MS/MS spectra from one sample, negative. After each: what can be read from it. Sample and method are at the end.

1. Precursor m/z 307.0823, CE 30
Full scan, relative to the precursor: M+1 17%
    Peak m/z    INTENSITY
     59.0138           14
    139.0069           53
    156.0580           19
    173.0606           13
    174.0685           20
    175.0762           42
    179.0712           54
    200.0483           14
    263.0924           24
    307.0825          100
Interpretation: Ion formula C15H15O7-; adduct and structure open. It comes off at 47 s.
Peak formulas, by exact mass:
59.0138 C2H3O2-
156.0580 C11H8O-•
173.0606 C11H9O2-
174.0685 C11H10O2-•
175.0762 C11H11O2-
179.0712 C10H11O3-
200.0483 C12H8O3-•
263.0924 C14H15O5- (CO2 lost)
307.0825 C15H15O7- precursor

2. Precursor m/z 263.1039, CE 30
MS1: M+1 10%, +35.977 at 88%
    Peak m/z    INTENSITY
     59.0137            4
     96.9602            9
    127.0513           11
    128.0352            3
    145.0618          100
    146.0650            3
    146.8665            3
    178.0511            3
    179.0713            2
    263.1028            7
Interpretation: Tentative: Phenylacetylglutamine (C13H16N2O4, [M-H]-), N=C(O)CCC(N=C(O)Cc1ccccc1)C(=O)O, or a close isomer. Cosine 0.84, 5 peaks. It comes off at 48 s.
Peak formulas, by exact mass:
127.0513 C5H7N2O2-
128.0352 C5H6NO3-
145.0618 C5H9N2O3-
263.1028 C13H15N2O4- precursor

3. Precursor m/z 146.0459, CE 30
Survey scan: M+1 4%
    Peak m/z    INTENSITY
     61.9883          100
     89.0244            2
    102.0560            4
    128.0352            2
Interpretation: Ion formula C5H8NO4-; adduct and structure open. It comes off at 51 s.

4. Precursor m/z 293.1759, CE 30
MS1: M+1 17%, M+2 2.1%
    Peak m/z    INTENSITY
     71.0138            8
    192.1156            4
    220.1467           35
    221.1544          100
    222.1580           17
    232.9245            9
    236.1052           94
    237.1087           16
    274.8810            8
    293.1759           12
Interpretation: Ion formula C17H25O4-; adduct and structure open. It comes off at 55 s.
Peak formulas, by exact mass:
71.0138 C3H3O2-
220.1467 C14H20O2-•
221.1544 C14H21O2- (C3H4O2 lost)
236.1052 C13H16O4-•
293.1759 C17H25O4- precursor

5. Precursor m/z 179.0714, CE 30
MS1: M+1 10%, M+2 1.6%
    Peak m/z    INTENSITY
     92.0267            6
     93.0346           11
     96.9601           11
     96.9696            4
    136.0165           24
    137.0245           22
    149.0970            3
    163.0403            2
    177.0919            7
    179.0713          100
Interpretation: Formula C10H12O3, ion [M-H]-. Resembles Propylparaben (CCCOC(=O)c1ccc(O)cc1) but not peak for peak; possibly an isomer. Alternative with the same formula: Ethyl 2-methoxybenzoate (CCOC(=O)c1ccccc1OC). Class: Benzene and substituted derivatives. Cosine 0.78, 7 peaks. It comes off at 73 s.
Peak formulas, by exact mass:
92.0267 C6H4O-•
93.0346 C6H5O- (C4H6O2 lost)
136.0165 C7H4O3-•
137.0245 C7H5O3- (C3H6 lost)
179.0713 C10H11O3- precursor

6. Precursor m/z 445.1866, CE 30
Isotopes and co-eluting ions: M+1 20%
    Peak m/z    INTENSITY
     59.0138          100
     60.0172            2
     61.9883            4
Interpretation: Ion formula probably C24H29O8-. It comes off at 74 s.
Peak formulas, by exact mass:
59.0138 C2H3O2-

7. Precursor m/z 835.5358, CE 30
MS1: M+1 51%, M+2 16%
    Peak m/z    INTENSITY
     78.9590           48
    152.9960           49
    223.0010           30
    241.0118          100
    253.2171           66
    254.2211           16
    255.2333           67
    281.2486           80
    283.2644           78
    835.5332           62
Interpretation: [M-H]- of PI 34:1, C43H81O13P (rule-based lipid annotation). It comes off at 522 s.
Peak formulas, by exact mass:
78.9590 O3P-
152.9960 C3H6O5P-
223.0010 C6H8O7P-
241.0118 C6H10O8P-
253.2171 C16H29O2-
255.2333 C16H31O2-
281.2486 C18H33O2-
283.2644 C18H35O2-
835.5332 C43H80O13P- precursor

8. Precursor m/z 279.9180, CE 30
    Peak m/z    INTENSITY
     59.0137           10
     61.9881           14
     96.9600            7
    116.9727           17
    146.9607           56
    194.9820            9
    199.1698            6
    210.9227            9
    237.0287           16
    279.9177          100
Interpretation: Ion formula C2F6NO4S2-; adduct and structure open. It comes off at 530 s.

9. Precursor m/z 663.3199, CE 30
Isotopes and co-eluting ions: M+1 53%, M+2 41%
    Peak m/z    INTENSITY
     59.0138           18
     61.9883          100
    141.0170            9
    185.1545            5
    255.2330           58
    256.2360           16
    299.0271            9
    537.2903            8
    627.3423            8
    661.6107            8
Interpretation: Precursor ion composition C23H51F3N4O12P-; no structure assigned. It comes off at 628 s.
Peak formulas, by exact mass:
59.0138 C2H3O2-
141.0170 C4H4F3O2-
185.1545 C11H21O2-
255.2330 C16H31O2-
537.2903 C19H46N4O11P-

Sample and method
Organism or sample type: Homo sapiens
MS platform: Thermo Q Exactive Orbitrap
Material: blood serum
Clinical group: treatment-resistant depression
Sample: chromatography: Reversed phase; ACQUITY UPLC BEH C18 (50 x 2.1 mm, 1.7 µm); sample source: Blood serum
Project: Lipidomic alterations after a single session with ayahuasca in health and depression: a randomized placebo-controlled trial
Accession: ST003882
